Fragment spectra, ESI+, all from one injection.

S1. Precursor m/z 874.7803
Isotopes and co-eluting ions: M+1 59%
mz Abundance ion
107.085 33 C8H11+
109.062 14
109.100 100 C8H13+
121.101 18 C9H13+
123.116 57 C9H15+
133.100 24 C10H13+
137.091 15
137.134 13
149.128 12
151.146 23 C11H19+
153.125 12 C10H17O+
161.131 11 C12H17+
175.145 15
207.172 11 C14H23O+
Annotation: Ion C55H104NO6+, likely [M+NH4]+ of C55H100O6; structure open. Class: Glycerolipids. Retention 1.1 min. CE 68.

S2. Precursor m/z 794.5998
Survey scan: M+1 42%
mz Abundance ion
124.999 12 C2H6O4P+
166.060 5
184.072 100 C5H15NO4P+
185.073 6
186.069 3
Annotation: [M+H]+ of PC O-38:5, C46H84NO7P (rule-based lipid annotation). Retention 1.2 min. CE 61.1.

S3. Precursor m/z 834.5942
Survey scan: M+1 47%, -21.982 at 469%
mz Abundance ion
104.106 5 C5H14NO+
124.999 15 C2H6O4P+
166.063 2
184.071 100 C5H15NO4P+
185.076 3
Annotation: [M+H]+ of PC 40:6, C48H84NO8P. Retention 1.2 min. CE 64.3.

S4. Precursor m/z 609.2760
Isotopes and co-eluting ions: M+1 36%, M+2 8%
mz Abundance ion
143.071 4
152.044 3
160.073 4
167.066 3
174.090 77 C11H12NO+
192.100 6 C11H14NO2+
195.064 100 C10H11O4+ (piece *C(=O)c1cc(OC)c(OC)c(OC)c1)
200.105 3 C13H14NO+
224.124 4
236.126 7 C13H18NO3+
336.154 3
365.183 9 C22H25N2O3+
397.209 8 C23H29N2O4+
448.194 4
Annotation: [M+H]+ of Reserpine (C33H40N2O9); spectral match. COC(=O)C1C2CC3c4[nH]c5cc(OC)ccc5c4CCN3CC2CC(OC(=O)c2cc(OC)c(OC)c(OC)c2)C1OC. Retention 1.3 min. CE 46.

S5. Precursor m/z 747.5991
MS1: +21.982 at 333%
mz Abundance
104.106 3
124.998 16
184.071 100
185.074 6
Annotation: No confident match or formula. Retention 1.3 min. CE 57.

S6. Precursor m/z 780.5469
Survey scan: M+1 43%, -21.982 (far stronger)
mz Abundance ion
105.076 12
107.082 8
109.098 12
117.063 6
121.099 6 C9H13+
123.116 7 C9H15+
124.997 11
146.979 42 C2H5NaO4P+
147.118 9
184.071 100
185.073 7
201.166 6
245.218 5
262.246 5
Annotation: Ion formula C42H80NNaO8P+; adduct and structure open. Another ion of the same compound would help confirm this. Retention 1.4 min. CE 60.

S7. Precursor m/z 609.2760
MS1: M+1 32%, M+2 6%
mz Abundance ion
120.079 4
144.080 4 C10H10N+
160.075 4 C10H10NO+
174.090 68 C11H12NO+
176.106 4
188.103 4
192.102 5
195.064 100 C10H11O4+
200.105 5 C13H14NO+
236.125 6 C13H18NO3+
327.074 5 C20H11N2O3+
365.182 6 C22H25N2O3+
397.209 7 C23H29N2O4+
448.189 5
Annotation: [M+H]+ of C33H40N2O9: Reserpine, COC(=O)C1C2CC3c4[nH]c5cc(OC)ccc5c4CCN3CC2CC(OC(=O)c2cc(OC)c(OC)c(OC)c2)C1OC, or an isomer much like it. Class: Corynanthean-type alkaloids. Retention 1.4 min. CE 46.
Ranked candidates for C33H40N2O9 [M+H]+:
Reserpine, COC(=O)C1C2CC3c4[nH]c5cc(OC)ccc5c4CCN3CC2CC(OC(=O)c2cc(OC)c(OC)c(OC)c2)C1OC (45%)
Methoserpidine, COC(=O)C1C2CC3c4[nH]c5ccc(OC)cc5c4CCN3CC2CC(OC(=O)c2cc(OC)c(OC)c(OC)c2)C1OC (9%)
not listed (46%)

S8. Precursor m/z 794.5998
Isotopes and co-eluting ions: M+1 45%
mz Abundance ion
104.106 6 C5H14NO+
125.000 16 C2H6O4P+
126.003 2
147.080 3
166.059 3
184.071 100 C5H15NO4P+
185.073 2
264.267 5 C18H34N+
Annotation: Level 3: PC O-38:5 | C46H84NO7P | [M+H]+. Only the total of carbons and double bonds is known. Retention 1.5 min. CE 61.1.

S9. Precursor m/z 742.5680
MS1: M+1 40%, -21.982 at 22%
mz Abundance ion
105.067 5
106.071 2
109.098 2
109.125 3
119.084 3
121.064 3
123.078 2
124.998 25 C2H6O4P+
134.101 3
162.958 2
166.058 4
184.071 100 C5H15NO4P+
517.537 3
Annotation: Level 3: PC O-34:3 | C42H80NO7P | [M+H]+. Only the total of carbons and double bonds is known. Retention 1.5 min. CE 57.

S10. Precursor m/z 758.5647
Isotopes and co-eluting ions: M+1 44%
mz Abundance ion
124.998 9 C2H6O4P+
184.072 100 C5H15NO4P+
Annotation: Fragments are those of a phosphatidylcholine. Mass fits PC 34:2, C42H80NO8P, as [M+H]+. Retention 1.5 min. CE 58.

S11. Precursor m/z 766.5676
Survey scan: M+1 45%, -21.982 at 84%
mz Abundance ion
102.127 3
103.051 2
104.104 2
118.077 2
124.998 18
145.098 3
164.005 3
167.066 3
184.071 100 C5H15NO4P+
185.075 8
186.075 15
187.082 4
Annotation: Level 3: PC O-36:5 | C44H80NO7P | [M+H]+. Only the total of carbons and double bonds is known. Retention 1.5 min. CE 59.

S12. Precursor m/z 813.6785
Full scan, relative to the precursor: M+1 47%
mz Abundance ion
124.998 20 C2H6O4P+
184.072 100 C5H15NO4P+
184.122 2
185.076 3
Annotation: Lipid: SM 42:2;O2 (C47H93N2O6P, [M+H]+). Sum composition; the individual chains are not resolved. Retention 1.6 min. CE 63.

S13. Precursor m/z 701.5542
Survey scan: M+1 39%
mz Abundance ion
104.104 3
124.998 16 C2H6O4P+
184.071 100 C5H15NO4P+
Annotation: SM 34:2;O2, C39H77N2O6P, [M+H]+; sphingomyelin by its class-specific fragments. Retention 1.6 min. CE 54.

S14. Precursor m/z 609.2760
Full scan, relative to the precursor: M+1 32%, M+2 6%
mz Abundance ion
132.079 5 C9H10N+
148.075 5 C9H10NO+
152.043 5
159.065 5
174.090 63 C11H12NO+
175.072 5
190.086 5
192.101 13 C11H14NO2+
195.064 100 C10H11O4+ (piece *C(=O)c1cc(OC)c(OC)c(OC)c1)
200.103 4
236.125 11 C13H18NO3+
336.161 5
365.182 12 C22H25N2O3+
397.209 7 C23H29N2O4+
Annotation: Level 2: Reserpine | C33H40N2O9 | [M+H]+ | COC(=O)C1C2CC3c4[nH]c5cc(OC)ccc5c4CCN3CC2CC(OC(=O)c2cc(OC)c(OC)c(OC)c2)C1OC. Retention 1.6 min. CE 46.

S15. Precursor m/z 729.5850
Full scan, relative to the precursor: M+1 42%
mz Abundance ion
104.106 3
124.997 12 C4HN2O3+
184.071 100 C5H15NO4P+
Annotation: Fragments are those of a sphingomyelin. Mass fits SM 36:2;O2, C41H81N2O6P, as [M+H]+. Retention 1.6 min. CE 55.9.

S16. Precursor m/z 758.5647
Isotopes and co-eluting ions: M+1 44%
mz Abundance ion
124.998 15 C2H6O4P+
184.072 100 C5H15NO4P+
Annotation: PC 34:2, C42H80NO8P, [M+H]+; phosphatidylcholine by its class-specific fragments. Retention 1.6 min. CE 58.

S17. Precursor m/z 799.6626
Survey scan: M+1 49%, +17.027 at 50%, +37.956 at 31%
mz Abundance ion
104.108 3
124.998 20
166.061 3
184.072 100 C5H15NO4P+
185.075 4
Annotation: SM 41:2;O2, C46H91N2O6P, [M+H]+; sphingomyelin by its class-specific fragments. Retention 1.7 min. CE 62.

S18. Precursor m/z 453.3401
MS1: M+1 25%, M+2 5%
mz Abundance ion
113.105 19
114.090 100 C6H12NO+
208.181 8
209.163 95 C12H21N2O+
210.167 15
226.188 23 C12H24N3O+
227.177 9 C17H23+
228.156 24
294.249 8
322.246 44 C18H32N3O2+
323.251 8
340.261 14 C23H34NO+
435.326 17
453.339 30 precursor
Annotation: Ion formula C24H45N4O4+; adduct and structure open. Class: Lactams. Retention 1.7 min. CE 33.8.

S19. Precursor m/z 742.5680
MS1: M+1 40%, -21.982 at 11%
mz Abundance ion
102.088 3
104.107 5 C5H14NO+
124.998 25 C2H6O4P+
133.102 3
145.097 3
162.952 9
184.071 100 C5H15NO4P+
282.274 3
345.177 4
464.508 3
517.521 3
Annotation: [M+H]+ of PC O-34:3, C42H80NO7P (rule-based lipid annotation). Retention 1.7 min. CE 57.

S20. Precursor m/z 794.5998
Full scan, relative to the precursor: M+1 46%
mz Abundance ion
104.106 4
107.085 2
111.115 3
119.083 2
124.998 23 C2H6O4P+
146.981 2
184.071 100 C5H15NO4P+
185.074 4
186.077 2
264.265 5
Annotation: Ion C46H85NO7P+, likely [M+H]+ of C46H84NO7P; structure open. Class: Glycerophospholipids. Retention 1.7 min. CE 61.1.

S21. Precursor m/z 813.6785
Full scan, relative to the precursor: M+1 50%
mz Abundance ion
104.105 2
124.998 21 C2H6O4P+
166.059 3
184.073 100
185.075 5
Annotation: SM 42:2;O2, C47H93N2O6P, [M+H]+; sphingomyelin by its class-specific fragments. Retention 1.8 min. CE 63.

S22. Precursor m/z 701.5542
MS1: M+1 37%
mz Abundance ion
124.998 19 C4HN2O3+
184.072 100 C5H15NO4P+
Annotation: [M+H]+ of SM 34:2;O2, C39H77N2O6P. Retention 1.8 min. CE 54.

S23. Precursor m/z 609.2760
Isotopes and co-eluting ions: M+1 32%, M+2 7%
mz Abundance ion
132.079 8 C9H10N+
144.080 6 C10H10N+
159.065 7
160.074 5 C10H10NO+
174.090 100 C11H12NO+
188.104 5
195.063 96 C10H11O4+
226.123 4
236.124 9
304.130 4 C20H18NO2+
327.076 4
365.181 4 C22H25N2O3+
397.210 13
448.201 4
Annotation: Formula C33H40N2O9, ion [M+H]+. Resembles Reserpine (COC(=O)C1C2CC3c4[nH]c5cc(OC)ccc5c4CCN3CC2CC(OC(=O)c2cc(OC)c(OC)c(OC)c2)C1OC) but not peak for peak; possibly an isomer. Retention 1.8 min. CE 46.

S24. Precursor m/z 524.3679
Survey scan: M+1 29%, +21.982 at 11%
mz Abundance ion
104.105 8 C5H14NO+
124.998 16 C2H6O4P+
184.071 100 C5H15NO4P+
185.076 4
522.593 5
Annotation: Lipid: LPC 18:0 (C26H54NO7P, [M+H]+). Branching and the place of the chain on the backbone are not determined. Retention 1.8 min. CE 39.

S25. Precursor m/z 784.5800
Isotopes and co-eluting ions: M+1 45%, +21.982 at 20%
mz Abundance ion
124.998 16 C2H6O4P+
184.072 100 C5H15NO4P+
Annotation: Ion C44H83NO8P+, likely [M+H]+ of C44H82NO8P; structure open. Retention 1.9 min. CE 60.3.

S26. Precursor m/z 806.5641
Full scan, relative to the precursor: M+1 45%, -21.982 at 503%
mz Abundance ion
109.099 6
119.080 5
124.999 21
146.980 16 C2H5NaO4P+
155.079 4
166.060 3
184.071 100
184.840 2
186.074 2
353.196 2
Annotation: Ion formula C44H82NNaO8P+; adduct and structure open. Class: Glycerophospholipids. Another ion of the same compound would help confirm this. Retention 1.9 min. CE 62.

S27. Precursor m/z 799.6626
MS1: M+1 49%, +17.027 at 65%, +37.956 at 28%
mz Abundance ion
104.105 3
124.998 23 C2H6O4P+
184.071 100 C5H15NO4P+
185.073 5
186.075 3
Annotation: Lipid: SM 41:2;O2 (C46H91N2O6P, [M+H]+). Retention 1.9 min. CE 62.

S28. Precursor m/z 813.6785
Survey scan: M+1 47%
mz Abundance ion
104.105 3
124.998 21 C2H6O4P+
184.072 100 C5H15NO4P+
185.074 4
Annotation: Level 3: SM 42:2;O2 | C47H93N2O6P | [M+H]+. Retention 1.9 min. CE 63.

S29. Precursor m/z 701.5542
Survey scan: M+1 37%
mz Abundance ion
124.999 12 C2H6O4P+
166.059 2
184.071 100 C5H15NO4P+
Annotation: [M+H]+ of SM 34:2;O2, C39H77N2O6P. Retention 1.9 min. CE 54.

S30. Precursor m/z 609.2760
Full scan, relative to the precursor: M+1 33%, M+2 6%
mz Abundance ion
148.074 7 C9H10NO+
161.080 5 C7H13O4+
174.089 100 C11H12NO+
175.091 6
188.107 5
192.099 12
195.063 85 C10H11O4+
200.108 5
224.126 10 C12H18NO3+
236.125 7 C13H18NO3+
250.123 4
336.153 5
365.181 9 C22H25N2O3+
397.208 6 C23H29N2O4+
Annotation: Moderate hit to Reserpine, c1c(C(=O)OC2CC3CN4CCc5c([nH]c6cc(OC)ccc56)C4CC3C(C(=O)OC)C2OC)cc(OC)c(OC)c1OC; C33H40N2O9 as [M+H]+. The formula is firmer than the structure. Retention 1.9 min. CE 46.

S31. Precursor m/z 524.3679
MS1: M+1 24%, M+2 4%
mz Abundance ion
104.106 34 C5H14NO+
124.998 19 C2H6O4P+
166.060 5
184.071 100 C5H15NO4P+
185.074 5
Annotation: Lipid: LPC 18:0 (C26H54NO7P, [M+H]+). The spectrum gives chain length, not branching or attachment site. Retention 2.0 min. CE 39.

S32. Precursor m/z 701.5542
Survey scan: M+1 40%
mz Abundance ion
104.105 3
124.998 19
184.071 100 C5H15NO4P+
Annotation: [M+H]+ of SM 34:2;O2, C39H77N2O6P (rule-based lipid annotation). Sum composition; the individual chains are not resolved. Retention 2.1 min. CE 54.

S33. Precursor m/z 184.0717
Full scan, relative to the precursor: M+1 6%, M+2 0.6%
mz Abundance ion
104.107 3
124.998 56 C2H6O4P+ loss of C3H9N
126.013 2
166.059 2
184.072 100 precursor
Annotation: Ion formula C5H15NO4P+; adduct and structure open. Possibly formed in the source. Retention 2.1 min. CE 12.

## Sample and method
Organism: Homo sapiens
Mass spectrometer: Agilent 6550 QTOF
Clinical group: unexplained infertility
Method: HILIC positive mode
Material: follicular fluid
Run details: fertility status: UI; sample source: Follicular fluid
Dataset: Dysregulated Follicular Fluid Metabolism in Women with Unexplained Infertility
